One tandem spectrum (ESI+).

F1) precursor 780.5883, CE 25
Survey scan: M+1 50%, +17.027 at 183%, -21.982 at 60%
strong (>30%): 264.2682 [C18H34N+] 265.2715 361.2729 [C23H37O3+] 420.3227 [C22H47NO4P+]
medium (5-30%): 81.0703 [C6H9+] 91.0545 [C7H7+] 93.0703 [C7H9+] 95.0858 [C7H11+] 105.0700 [C8H9+] 107.0858 [C8H11+] 119.0857 [C9H11+] 121.1010 [C9H13+] 129.0545 [C6H9O3+] 133.1010 [C10H13+] 146.9815 184.0728 [C5H15NO4P+] 203.1792 [C15H23+] 250.2524 [C17H32N+] 251.2561 252.2628 266.2753 269.2259 [C20H29+] 322.3468 [C22H44N+] 389.3050 [C25H41O3+] 597.4851 [C32H70O7P+ loss of C13H13N] 600.5992 721.4803 737.5338
Composition C45H83NO7P+; not identified further. Confidence 1.00. Retention time: 754 s.

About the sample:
Organism or sample type: Homo sapiens
MS platform: ABI Sciex 6600 TripleTOF
Genotype: wild type
Strain: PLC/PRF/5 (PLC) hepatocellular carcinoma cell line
Material: Cultured cells
Sample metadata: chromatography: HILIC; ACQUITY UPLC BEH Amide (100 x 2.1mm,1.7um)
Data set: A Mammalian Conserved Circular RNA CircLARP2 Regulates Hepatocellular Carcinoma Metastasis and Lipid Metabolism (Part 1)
